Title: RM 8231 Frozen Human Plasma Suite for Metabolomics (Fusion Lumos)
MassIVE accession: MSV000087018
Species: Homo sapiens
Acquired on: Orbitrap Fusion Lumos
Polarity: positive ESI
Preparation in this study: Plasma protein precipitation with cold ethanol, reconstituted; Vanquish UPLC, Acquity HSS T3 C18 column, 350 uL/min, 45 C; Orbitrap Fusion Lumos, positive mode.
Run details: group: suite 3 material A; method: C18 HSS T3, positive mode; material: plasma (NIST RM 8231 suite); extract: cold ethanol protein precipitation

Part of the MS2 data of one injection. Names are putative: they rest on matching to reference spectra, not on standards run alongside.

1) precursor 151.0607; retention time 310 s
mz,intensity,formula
55.029,4,C2H3N2+ loss of C4H4N2O
56.942,7,
56.964,2,
67.054,3,
68.982,7,
72.937,3,
82.039,6,C3H4N3+ loss of C3H3NO
86.955,3,
86.992,12,
90.947,4,
94.039,13,C4H4N3+ loss of C2H3NO
104.963,7,
105.003,15,
105.069,3,
110.034,40,C4H4N3O+ loss of C2H3N
119.018,8,
122.973,2,
123.013,3,
123.080,2,
128.045,2,
137.029,2,
151.061,100,precursor
Interpretation: Composition C6H7N4O+; not identified further.

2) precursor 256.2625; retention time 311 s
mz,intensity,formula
55.054,3,C4H7+
57.069,23,C4H9+
67.054,3,C5H7+
69.069,3,C5H9+
70.064,25,C4H8N+
71.049,3,C4H7O+
71.085,7,C5H11+
74.059,5,C3H8NO+
81.069,3,C6H9+
83.060,3,
83.085,4,C6H11+
84.080,25,C5H10N+
84.959,9,
86.096,6,C5H12N+
88.075,22,C4H10NO+
102.090,11,C5H12NO+
110.070,24,
112.086,6,
116.106,5,C6H14NO+
127.897,3,
229.001,4,
256.262,100,precursor
Interpretation: Ion C16H34NO+, likely [M+H]+ of C16H33NO; structure open.

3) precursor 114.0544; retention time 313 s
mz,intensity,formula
54.033,8,C3H4N+ loss of C2H4O2
55.017,11,C3H3O+ loss of C2H5NO
55.054,13,C4H7+ loss of CHNO2
56.049,8,C3H6N+ loss of C2H2O2
58.028,7,C2H4NO+ loss of C3H4O
58.065,11,C3H8N+ loss of C2O2
68.049,99,C4H6N+ loss of CH2O2
69.033,8,C4H5O+ loss of CH3NO
69.069,18,
70.028,9,C3H4NO+ loss of C2H4O
70.065,23,C4H8N+ loss of CO2
71.032,15,
72.044,18,C3H6NO+ loss of C2H2O
79.054,14,
82.028,9,C4H4NO+ loss of CH4O
84.080,10,
86.059,24,C4H8NO+ loss of CO
86.071,34,
96.043,10,C5H6NO+ loss of H2O
96.080,11,
97.011,14,
114.054,100,precursor
Interpretation: Composition C5H8NO2+; not identified further. May be an in-source fragment.

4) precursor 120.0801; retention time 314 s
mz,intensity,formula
53.038,10,C4H5+ loss of C4H5N
55.054,2,
67.054,6,C5H7+ loss of C3H3N
72.936,7,
78.033,7,C5H4N+ loss of C3H6
79.054,3,
80.049,100,C5H6N+ loss of C3H4
81.069,5,C6H9+ loss of C2HN
90.947,3,
95.048,6,
95.085,2,
96.044,28,
106.028,3,
Interpretation: Composition C8H10N+; not identified further.

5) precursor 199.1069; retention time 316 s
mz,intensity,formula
55.054,13,C4H7+
56.964,20,
61.028,16,C2H5O2+
66.033,10,C4H4N+
74.096,31,C4H12N+
84.959,18,
93.069,7,C7H9+
100.075,9,C5H10NO+ loss of C4H5NO2
108.067,9,
109.075,21,C6H9N2+ loss of C3H6O3
121.075,97,C7H9N2+ loss of C2H6O3
125.070,19,C6H9N2O+ loss of C3H6O2
133.075,24,C8H9N2+ loss of CH6O3
135.091,94,C8H11N2+ loss of CH2O2 + H2O
137.070,15,C7H9N2O+ loss of C2H6O2
145.075,12,C9H9N2+ loss of 3 H2O
163.086,100,C9H11N2O+ loss of 2 H2O
167.001,8,
181.096,41,C9H13N2O2+ loss of H2O
185.011,11,
185.028,7,
199.107,29,precursor
Interpretation: Ion C9H15N2O3+, likely [M+H]+ of C9H14N2O3; structure open.
Possible structures for C9H14N2O3 [M+H]+ (probability): 2-Methyl-3-(2',3',4'-trihydroxybutyl)pyrazine, Cc1nccnc1CC(O)C(O)CO, p=0.27 | 4-(6-methylpyrazin-2-yl)butane-1,2,3-triol, Cc1cncc(CC(O)C(O)CO)n1, p=0.12 | none of these, p=0.61

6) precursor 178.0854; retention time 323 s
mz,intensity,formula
55.934,12,
56.964,24,
80.049,8,C5H6N+ loss of C5H6O2
81.033,5,C5H5O+ loss of C5H7NO
82.064,5,C5H8N+ loss of C5H4O2
84.959,17,
85.962,6,
88.021,5,
91.053,13,C7H7+ loss of C3H5NO2
105.069,17,C8H9+ loss of C2H3NO2
117.056,13,C8H7N+•
118.065,7,C8H8N+ loss of C2H4O2
120.080,5,C8H10N+ loss of C2H2O2
121.089,5,
130.064,24,C9H8N+ loss of CH4O2
132.080,100,C9H10N+ loss of CH2O2
136.038,8,C7H6NO2+ loss of C3H6
150.055,9,C8H8NO2+ loss of C2H4
150.090,13,C9H12NO+ loss of CO
151.060,5,
160.074,5,C10H10NO+ loss of H2O
178.085,24,precursor
Interpretation: Composition C10H12NO2+; not identified further.

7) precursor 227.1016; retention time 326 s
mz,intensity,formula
55.054,7,
56.049,5,C3H6N+
56.964,8,
57.069,6,
69.069,5,
70.065,66,C4H8N+
71.085,4,
79.053,4,
81.069,6,
83.085,4,
84.044,100,C4H6NO+
84.959,11,
88.047,3,
91.054,5,
95.085,6,
116.070,88,C5H10NO2+
166.945,7,
180.961,3,
181.096,9,C9H13N2O2+ loss of CH2O2
184.955,5,
209.090,3,C10H13N2O3+ loss of H2O
227.102,7,precursor
Interpretation: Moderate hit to PyroGlu-Pro, O=C1CCC(C(=O)N2CCCC2C(=O)O)N1; C10H14N2O4 as [M+H]+. The formula is firmer than the structure.

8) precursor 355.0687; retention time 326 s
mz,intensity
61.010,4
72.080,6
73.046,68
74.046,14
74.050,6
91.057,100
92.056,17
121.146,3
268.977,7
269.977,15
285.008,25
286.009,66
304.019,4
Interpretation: Not annotated.

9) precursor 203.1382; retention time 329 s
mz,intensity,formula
55.054,8,C4H7+
56.964,21,
67.054,4,
69.069,2,
79.054,3,
81.069,3,
83.085,3,
84.959,17,
86.096,100,C5H12N+
91.054,7,C7H7+
93.070,3,
95.085,3,
98.975,4,
100.990,3,
105.069,5,C8H9+ loss of CH10N2O3
116.985,2,
119.085,5,
129.069,3,
132.101,45,C6H14NO2+ loss of C3H5NO
133.100,3,
161.028,3,
203.142,5,
Interpretation: Ion C9H19N2O3+, likely [M+H]+ of C9H18N2O3; structure open.
Possible structures for C9H18N2O3 [M+H]+ (probability): Ala-Leu, CC(C)CC(NC(=O)C(C)N)C(=O)O, p=0.36 | none of these, p=0.64

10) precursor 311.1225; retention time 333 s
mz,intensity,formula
55.054,3,
69.069,5,
81.069,3,
83.085,4,
84.044,54,C4H6NO+
84.959,2,
91.053,4,C7H7+ benzyl/tropylium
95.049,4,C6H7O+ from *c1ccc(O)cc1
95.085,3,
110.070,5,
119.048,18,C8H7O+
121.101,2,
123.043,38,C7H7O2+
130.049,17,C5H8NO3+ from *C(=O)CCC(N)C(=O)O
136.075,100,C8H10NO+ tyrosine immonium
147.043,18,C9H7O2+
165.054,87,C9H9O3+ from *C(Cc1ccc(O)cc1)C(=O)O
182.080,42,C9H12NO3+ from *NC(Cc1ccc(O)cc1)C(=O)O
185.021,2,
202.085,17,C12H12NO2+
248.091,11,
294.096,6,C14H16NO6+ loss of NH3
Interpretation: [M+H]+, C14H18N2O6, NC(CCC(=O)NC(Cc1ccc(O)cc1)C(=O)O)C(=O)O, Glutamyltyrosine [level 2]

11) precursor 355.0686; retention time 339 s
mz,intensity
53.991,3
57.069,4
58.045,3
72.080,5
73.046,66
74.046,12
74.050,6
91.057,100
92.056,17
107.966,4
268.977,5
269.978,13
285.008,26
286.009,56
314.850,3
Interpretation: No confident match or formula.

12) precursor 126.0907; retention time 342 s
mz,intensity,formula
53.038,18,C4H5+ loss of C3H7NO
55.017,5,C3H3O+ loss of C4H9N
55.054,10,C4H7+ loss of C3H5NO
56.049,13,C3H6N+ loss of C4H6O
56.964,4,
58.065,11,C3H8N+ loss of C4H4O
68.049,5,C4H6N+ loss of C3H6O
69.033,62,C4H5O+ loss of C3H7N
69.057,6,
70.065,13,C4H8N+ loss of C3H4O
80.049,100,C5H6N+ loss of C2H6O
81.033,8,C5H5O+ loss of C2H7N
82.064,4,C5H8N+ loss of C2H4O
83.072,8,
84.044,10,C4H6NO+ loss of C3H6
84.080,3,
84.959,3,
98.059,11,C5H8NO+ loss of C2H4
98.096,10,C6H12N+ loss of CO
108.044,21,
109.027,3,
126.090,56,precursor
Interpretation: Composition C7H12NO+; not identified further.

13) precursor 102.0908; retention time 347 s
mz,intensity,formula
55.054,24,C4H7+ loss of CH5NO
55.934,7,
56.049,100,C3H6N+ loss of C2H6O
56.964,39,
57.033,17,C3H5O+ loss of C2H7N
57.057,4,
57.069,6,C4H9+ loss of CH3NO
58.065,19,C3H8N+ loss of C2H4O
60.044,32,C2H6NO+ loss of C3H6
60.080,7,C3H10N+ loss of C2H2O
69.982,4,
71.951,32,
72.044,7,C3H6NO+ loss of C2H6
72.080,13,C4H10N+ loss of CH2O
74.059,10,C3H8NO+ loss of C2H4
76.030,4,
84.044,9,
84.080,13,C5H10N+ loss of H2O
85.028,36,
87.067,15,
87.993,16,
102.090,23,precursor
Interpretation: Composition C5H12NO+; not identified further. May be an in-source fragment.

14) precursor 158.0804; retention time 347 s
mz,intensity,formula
55.054,11,C4H7+
56.049,24,C3H6N+
56.964,21,
57.069,14,C4H9+
58.065,16,C3H8N+
68.049,16,C4H6N+ loss of C3H6O3
69.069,13,C5H9+ loss of C2H3NO3
70.064,51,C4H8N+ loss of C3H4O3
71.049,14,C4H7O+ loss of C3H5NO2
84.044,34,C4H6NO+ loss of C3H6O2
84.080,27,C5H10N+ loss of C2H2O3
84.959,38,
98.059,63,C5H8NO+ loss of C2H4O2
100.075,12,C5H10NO+ loss of C2H2O2
102.054,16,C4H8NO2+ loss of C3H4O
112.075,43,C6H10NO+ loss of CH2O2
112.111,30,
129.985,18,
130.064,21,
143.072,15,
144.000,12,
158.080,100,precursor
Interpretation: Ion C7H12NO3+, likely [M+H]+ of C7H11NO3; structure open.

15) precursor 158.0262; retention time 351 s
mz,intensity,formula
55.054,5,C4H7+
56.049,13,C3H6N+
56.964,6,
57.069,5,
58.065,5,C3H8N+ loss of C3O2S
68.049,5,C4H6N+ loss of C2H2O2S
70.065,13,C4H8N+ loss of C2O2S
71.049,6,C4H7O+ loss of C2HNOS
84.044,14,C4H6NO+ loss of C2H2OS
84.080,9,
84.959,14,
98.059,24,C5H8NO+ loss of COS
112.021,25,C5H6NS+ loss of CH2O2
112.075,16,
112.111,7,
113.029,66,
129.985,10,
130.065,6,
140.016,6,C6H6NOS+ loss of H2O
143.072,8,
144.000,5,
158.026,100,precursor
Interpretation: Ion C6H8NO2S+, likely [M+H]+ of C6H7NO2S; structure open.
Possible structures for C6H7NO2S [M+H]+ (probability): Cc1ncsc1CC(=O)O, p=0.41 | none of these, p=0.59

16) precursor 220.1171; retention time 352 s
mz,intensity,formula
57.069,13,C4H9+
59.049,8,C3H7O+
67.054,9,C5H7+
69.069,7,C5H9+
70.028,10,C3H4NO+
72.044,18,C3H6NO+
73.028,5,C3H5O2+
85.064,14,C5H9O+
90.054,100,C3H8NO2+
95.048,10,C6H7O+
98.023,21,C4H4NO2+
103.074,10,C5H11O2+ from *C(O)C(C)(C)CO
113.058,4,C6H9O2+
116.033,16,C4H6NO3+ from *C(=O)NCCC(=O)O
124.075,25,C7H10NO+ loss of C2H8O4
142.085,10,C7H12NO2+ loss of C2H6O3
160.096,3,C7H14NO3+ from *CNC(=O)C(O)C(C)(C)CO
166.085,3,C9H12NO2+ loss of 3 H2O
184.096,17,C9H14NO3+ loss of 2 H2O
202.106,21,C9H16NO4+ loss of H2O
204.145,4,
220.116,8,precursor
Interpretation: [M+H]+ of pantothenic acid (C9H17NO5); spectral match. CC(C)(CO)C(O)C(=O)NCCC(=O)O

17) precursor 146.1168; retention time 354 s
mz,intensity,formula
55.054,100,C4H7+ loss of C3H9NO2
55.934,13,
56.049,13,C3H6N+ loss of C4H10O2
56.964,13,
57.069,11,C4H9+ loss of C3H7NO2
58.995,8,
70.065,13,C4H8N+ loss of C3H8O2
72.044,8,C3H6NO+ loss of C4H10O
81.033,10,
82.064,20,C5H8N+ loss of C2H8O2
83.048,11,C5H7O+ loss of C2H9NO
83.085,80,C6H11+ loss of CH5NO2
84.044,9,C4H6NO+ loss of C3H10O
86.059,11,C4H8NO+ loss of C3H8O
88.021,10,
91.053,20,
100.021,9,
100.047,20,
100.075,39,C5H10NO+ loss of C2H6O
100.111,77,C6H14N+ loss of CH2O2
118.064,40,
128.070,18,
Interpretation: Composition C7H16NO2+; not identified further.

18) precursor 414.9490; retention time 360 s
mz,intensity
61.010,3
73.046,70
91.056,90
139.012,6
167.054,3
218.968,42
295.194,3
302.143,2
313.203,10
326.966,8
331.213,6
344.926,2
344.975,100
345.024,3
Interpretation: Unknown.

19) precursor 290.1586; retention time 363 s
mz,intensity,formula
57.033,4,C3H5O+
60.080,15,C3H10N+
84.959,6,
85.028,100,C4H5O2+
101.022,39,C4H5O3+
105.938,3,
129.054,22,C6H9O3+
144.100,7,C7H14NO2+
147.064,4,
185.044,7,
218.901,4,
222.980,4,
290.159,25,precursor
Interpretation: CAR 6:1;O2, C13H23NO6, [M+H]+; acylcarnitine by its class-specific fragments. The places of the oxygens and of any double bond are not determined.

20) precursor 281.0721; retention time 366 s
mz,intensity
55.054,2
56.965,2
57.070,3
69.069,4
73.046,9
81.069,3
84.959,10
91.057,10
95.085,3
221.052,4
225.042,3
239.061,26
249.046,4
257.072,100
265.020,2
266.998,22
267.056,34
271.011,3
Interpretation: No annotation.

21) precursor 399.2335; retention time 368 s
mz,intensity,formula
60.055,24,
70.065,68,C4H8N+
71.068,19,
84.044,16,C4H6NO+
86.096,79,C5H12N+
87.099,25,
112.086,26,C5H10N3+
115.086,21,C5H11N2O+
116.070,73,C5H10NO2+
117.073,34,
118.074,15,
129.065,28,C5H9N2O2+
158.092,100,C6H12N3O2+
159.095,55,
160.096,41,
175.118,65,C6H15N4O2+
176.121,33,
177.123,29,
197.128,61,C10H17N2O2+
198.131,58,
199.133,55,
384.213,18,
Interpretation: Formula C17H30N6O5, ion [M+H]+. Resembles Pyroglutamylisoleucylarginine (C1CC(C(=O)NC(C(=O)NC(CCCN=C(N)N)C(=O)O)C(C)CC)NC1=O) but not peak for peak; possibly an isomer.

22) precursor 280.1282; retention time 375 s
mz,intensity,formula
70.028,12,
84.959,14,
87.055,49,C3H7N2O+
91.053,41,C7H7+ benzyl/tropylium
103.053,12,C8H7+
107.048,5,C7H7O+
110.070,8,
120.080,58,C8H10N+ phenylalanine immonium
130.064,10,C9H8N+
131.048,13,C9H7O+
147.091,5,
149.059,5,C9H9O2+ from *C(Cc1ccccc1)C(=O)O
157.064,9,C11H9O+
166.085,17,C9H12NO2+ from *NC(Cc1ccccc1)C(=O)O
172.075,16,C11H10NO+
175.086,74,C10H11N2O+
182.059,19,C12H8NO+ loss of CH10N2O3
200.070,100,C12H10NO2+ loss of CH8N2O2
217.096,5,C12H13N2O2+ loss of CH5NO2
221.091,25,C11H13N2O3+ from *C(N)C(=O)NC(Cc1ccccc1)C(=O)O
234.122,4,C12H16N3O2+ loss of CH2O2
246.075,31,
Interpretation: asparaginyl-phenylalanine, C13H17N3O4, [M+H]+, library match (level 2). SMILES NC(=O)CC(N)C(=O)NC(Cc1ccccc1)C(=O)O A positional isomer or stereoisomer could give the same spectrum.

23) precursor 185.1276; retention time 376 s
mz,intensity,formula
70.065,3,
98.059,31,C5H8NO+ loss of C4H9NO
100.075,7,C5H10NO+ loss of C4H7NO
125.106,11,C7H13N2+ loss of C2H4O2
126.090,100,C7H12NO+ loss of C2H5NO
143.117,6,C7H15N2O+ loss of C2H2O
185.128,4,precursor
Interpretation: Composition C9H17N2O2+; not identified further.

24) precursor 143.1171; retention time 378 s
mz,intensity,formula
51.023,2,
55.017,16,C3H3O+ loss of C4H12N2
55.054,11,C4H7+ loss of C3H8N2O
56.964,16,
59.049,3,
69.033,42,C4H5O+ loss of C3H10N2
69.069,2,
70.065,16,C4H8N+ loss of C3H7NO
71.012,3,
83.048,4,C5H7O+ loss of C2H8N2
92.949,4,
97.028,10,
98.059,72,C5H8NO+ loss of C2H7N
110.975,3,
115.053,3,
125.022,11,
126.090,100,C7H12NO+ loss of NH3
128.061,13,
128.985,5,
143.116,2,precursor
Interpretation: Composition C7H15N2O+; not identified further.

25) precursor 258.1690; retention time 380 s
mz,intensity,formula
56.965,5,
57.069,4,
58.065,100,C3H8N+
67.054,4,C5H7+
70.065,5,C4H8N+
81.069,16,C6H9+
84.080,7,C5H10N+
84.959,6,
104.106,7,C5H14NO+
123.116,22,C9H15+
158.926,5,
176.938,5,
227.914,3,
258.168,30,precursor
Interpretation: Ion C13H24NO4+, likely [M+H]+ of C13H23NO4; structure open.
Possible structures for C13H23NO4 [M+H]+ (probability): 4-oxo-4-(2,2,6,6-tetramethylpiperidin-4-yl)oxybutanoic acid, CC1(C)CC(OC(=O)CCC(=O)O)CC(C)(C)N1, p=0.39 | COC(=O)CC(=O)OC1CC(C)(C)NC(C)(C)C1, p=0.07 | none of these, p=0.54
